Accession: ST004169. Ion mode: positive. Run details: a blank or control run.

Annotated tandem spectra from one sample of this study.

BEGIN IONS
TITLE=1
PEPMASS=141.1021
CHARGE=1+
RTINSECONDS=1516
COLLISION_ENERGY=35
59.061 6
60.045 29 C2H6NO+ loss of C5H7N
72.082 71 C4H10N+ loss of C3H3NO
82.066 33 C5H8N+ loss of C2H5NO
85.077 35 C4H9N2+ loss of C3H4O
87.065 6
96.081 16 C6H10N+ loss of CH3NO
98.072 27
100.076 122 C5H10NO+ loss of C2H3N
100.113 8
108.989 6
112.087 105
113.108 183 C6H13N2+ loss of CO
123.056 7
141.103 999 C7H13N2O+ precursor
END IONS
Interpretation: Composition C7H13N2O+; not identified further.

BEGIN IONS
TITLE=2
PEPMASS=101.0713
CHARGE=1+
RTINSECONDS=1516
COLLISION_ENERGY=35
58.066 16
59.061 999 C2H7N2+ loss of C2H2O
60.045 826 C2H6NO+ loss of C2H3N
60.082 14
101.071 152 C4H9N2O+ precursor
END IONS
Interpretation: Composition C4H9N2O+; not identified further.

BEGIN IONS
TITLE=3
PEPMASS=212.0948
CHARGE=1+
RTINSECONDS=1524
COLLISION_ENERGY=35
58.066 10 C3H8N+
72.081 24 C4H10N+
89.060 7 C4H9O2+
90.092 77 C4H12NO+
123.011 43 C3H7O3S+ loss of C4H11NO
168.069 22 C5H14NO3S+ loss of C2H4O
171.113 26
212.095 999 C7H18NO4S+ precursor
END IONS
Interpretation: Composition C7H18NO4S+; not identified further. Class: Organic sulfonic acids and derivatives.
Ranked candidates for C7H17NO4S [M+H]+: C[N+](C)(CCO)CCCS(=O)(=O)[O-]: 0.30; none of these: 0.70

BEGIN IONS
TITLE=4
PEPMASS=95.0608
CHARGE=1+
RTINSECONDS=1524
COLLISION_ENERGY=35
53.998 170
54.035 192 C3H4N+ loss of C2H3N
67.030 20 C3H3N2+ loss of C2H4
67.055 15
68.050 96 C4H6N+ loss of HCN
72.045 10
95.061 999 C5H7N2+ precursor
END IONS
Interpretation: Composition C5H7N2+; not identified further.

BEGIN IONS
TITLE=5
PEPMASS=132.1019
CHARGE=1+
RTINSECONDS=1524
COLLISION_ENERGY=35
52.925 167
72.082 200 C4H10N+ loss of C2H4O2
74.061 913 C3H8NO+ loss of C3H6O
81.933 159
86.097 999 C5H12N+ loss of CH2O2
87.045 253 C4H7O2+ loss of C2H7N
88.957 153
91.050 173
91.054 845
111.919 192
132.102 467 C6H14NO2+ precursor
END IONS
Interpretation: Composition C6H14NO2+; not identified further.
Ranked candidates for C6H13NO2 [M+H]+: Leucine, CC(C)CC(N)C(=O)O: 0.26; Isoleucine, CCC(C)C(N)C(=O)O: 0.05; N,N-Diethylglycine, CCN(CC)CC(=O)O: 0.03; none of these: 0.66

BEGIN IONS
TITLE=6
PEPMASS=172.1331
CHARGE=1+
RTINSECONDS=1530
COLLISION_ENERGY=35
59.050 27
67.055 340 C5H7+
68.050 16
71.050 25
72.045 11
81.070 32
83.086 54 C6H11+ loss of C3H7NO2
85.065 23
87.044 11
89.072 15
91.055 22
93.070 30
95.086 54 C7H11+ loss of C2H7NO2
109.102 999 C8H13+ loss of CH5NO2
111.081 40
119.086 58 C9H11+ loss of 2 H2O + NH3
126.112 40
127.095 11
127.112 11
130.159 13
131.118 13
137.060 14
137.096 53 C9H13O+ loss of H2O + NH3
154.123 13
155.107 120 C9H15O2+ loss of NH3
172.132 18
END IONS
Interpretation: Composition C9H18NO2+; not identified further.

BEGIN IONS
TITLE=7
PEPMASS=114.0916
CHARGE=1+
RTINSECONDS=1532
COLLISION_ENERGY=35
69.070 22 C5H9+ loss of CH3NO
72.082 43 C4H10N+ loss of C2H2O
73.084 6
79.055 28 C6H7+ loss of H2O + NH3
86.060 7 C4H8NO+ loss of C2H4
86.072 7
96.064 9
96.081 23 C6H10N+ loss of H2O
97.065 19 C6H9O+ loss of NH3
101.975 7
114.092 999 C6H12NO+ precursor
END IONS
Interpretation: Composition C6H12NO+; not identified further.

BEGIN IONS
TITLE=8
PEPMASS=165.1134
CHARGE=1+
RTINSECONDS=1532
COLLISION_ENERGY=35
59.050 74
66.031 58
83.061 386 C4H7N2+ loss of C4H6N2
91.016 71
107.061 847 C6H7N2+ loss of C2H6N2
111.958 69
120.082 62
124.087 951 C6H10N3+ loss of C2H3N
148.087 999 C8H10N3+ loss of NH3
165.114 902 C8H13N4+ precursor
END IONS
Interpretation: Composition C8H13N4+; not identified further.

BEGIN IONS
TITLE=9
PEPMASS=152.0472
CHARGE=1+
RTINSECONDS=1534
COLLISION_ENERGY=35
58.066 108 C3H8N+ loss of C3H3KO
59.074 101
111.056 19
111.067 7
114.043 5
124.087 12
134.060 18
134.097 15
135.055 21
152.047 999 C6H11KNO+ precursor
END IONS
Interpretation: Composition C6H11KNO+; not identified further. This ion alone may not settle the call.

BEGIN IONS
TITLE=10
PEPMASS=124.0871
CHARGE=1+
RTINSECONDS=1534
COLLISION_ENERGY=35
83.061 30 C4H7N2+ loss of C2H3N
84.045 16
107.061 21 C6H7N2+ loss of NH3
124.087 999 C6H10N3+ precursor
END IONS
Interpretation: Composition C6H10N3+; not identified further. Class: Diazines.

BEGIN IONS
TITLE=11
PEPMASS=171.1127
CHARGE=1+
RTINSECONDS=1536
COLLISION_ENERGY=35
58.066 10
67.055 13
72.045 79 C3H6NO+ loss of C5H9NO
83.086 31 C6H11+ loss of C2H4N2O2
89.072 146 C3H9N2O+ loss of C5H6O
109.102 27
114.092 39 C6H12NO+ loss of C2H3NO
125.108 469 C7H13N2+ loss of CH2O2
126.091 53 C7H12NO+ loss of CH3NO
130.159 46
142.086 24 C7H12NO2+ loss of CH3N
143.118 41 C7H15N2O+ loss of CO
153.102 24 C8H13N2O+ loss of H2O
154.086 18
154.123 66
171.113 999 C8H15N2O2+ precursor
END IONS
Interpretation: Composition C8H15N2O2+; not identified further.
Ranked candidates for C8H14N2O2 [M+H]+: 2-methyl-5-propan-2-yl-2,5-dihydropyrazine-3,6-diol, CC1N=C(O)C(C(C)C)N=C1O: 0.08; 1,5-diazecane-2,6-dione, O=C1CCCCNC(=O)CCN1: 0.05; none of these: 0.87

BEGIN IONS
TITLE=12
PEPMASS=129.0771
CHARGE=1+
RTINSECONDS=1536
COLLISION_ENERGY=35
59.061 12
70.066 52
84.045 14
84.056 21
84.081 18
85.040 490 C3H5N2O+ loss of CH4N2
86.097 22
87.056 32
88.051 999
88.076 932
101.083 120
111.055 73
112.051 305 C4H6N3O+ loss of NH3
129.077 765 C4H9N4O+ precursor
END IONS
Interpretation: Composition C4H9N4O+; not identified further. Class: Carboxylic acids and derivatives.

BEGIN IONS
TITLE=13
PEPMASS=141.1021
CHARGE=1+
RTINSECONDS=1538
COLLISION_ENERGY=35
60.045 21 C2H6NO+ loss of C5H7N
72.081 59 C4H10N+ loss of C3H3NO
82.066 34 C5H8N+ loss of C2H5NO
83.050 6
85.077 28 C4H9N2+ loss of C3H4O
95.061 6 C5H7N2+ loss of C2H6O
96.081 17 C6H10N+ loss of CH3NO
97.065 7 C6H9O+ loss of CH4N2
98.072 23
100.076 110 C5H10NO+ loss of C2H3N
112.087 74
113.108 159 C6H13N2+ loss of CO
123.056 11
141.103 999 C7H13N2O+ precursor
END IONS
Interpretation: Composition C7H13N2O+; not identified further.

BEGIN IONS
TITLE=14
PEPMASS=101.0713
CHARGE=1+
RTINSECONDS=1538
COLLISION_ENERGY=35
58.066 28
59.061 999 C2H7N2+ loss of C2H2O
60.045 913 C2H6NO+ loss of C2H3N
60.081 11
61.040 14
74.061 12
84.082 13
101.071 160 C4H9N2O+ precursor
END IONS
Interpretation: Composition C4H9N2O+; not identified further.

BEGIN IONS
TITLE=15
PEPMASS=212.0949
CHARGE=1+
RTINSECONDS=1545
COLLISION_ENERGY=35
58.066 9 C3H8N+
72.081 22 C4H10N+
89.060 6 C4H9O2+
90.092 75 C4H12NO+
123.011 39 C3H7O3S+ loss of C4H11NO
168.069 25 C5H14NO3S+ loss of C2H4O
171.113 23
212.095 999 C7H18NO4S+ precursor
END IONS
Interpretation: Composition C7H18NO4S+; not identified further.
Ranked candidates for C7H17NO4S [M+H]+: C[N+](C)(CCO)CCCS(=O)(=O)[O-]: 0.30; none of these: 0.70

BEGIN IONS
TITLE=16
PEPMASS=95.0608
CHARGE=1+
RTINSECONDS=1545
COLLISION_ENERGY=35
53.998 152
54.035 173 C3H4N+ loss of C2H3N
67.030 10 C3H3N2+ loss of C2H4
67.055 17
68.050 87 C4H6N+ loss of HCN
95.061 999 C5H7N2+ precursor
END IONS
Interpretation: Composition C5H7N2+; not identified further.

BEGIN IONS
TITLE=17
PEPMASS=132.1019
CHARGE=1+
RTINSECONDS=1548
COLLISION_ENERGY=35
74.061 400 C3H8NO+ loss of C3H6O
86.097 999 C5H12N+ loss of CH2O2
91.055 677
100.019 155
114.092 176 C6H12NO+ loss of H2O
125.110 181
132.102 449 C6H14NO2+ precursor
END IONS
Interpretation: Composition C6H14NO2+; not identified further.
Ranked candidates for C6H13NO2 [M+H]+: Leucine, CC(C)CC(N)C(=O)O: 0.12; none of these: 0.88

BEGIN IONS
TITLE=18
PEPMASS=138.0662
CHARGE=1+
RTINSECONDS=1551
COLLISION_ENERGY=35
68.014 302 C3H2NO+ loss of C3H6N2
97.040 237 C4H5N2O+ loss of C2H3N
110.072 297 C5H8N3+ loss of CO
111.020 225
121.040 687 C6H5N2O+ loss of NH3
138.067 999 C6H8N3O+ precursor
END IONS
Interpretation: Composition C6H8N3O+; not identified further.
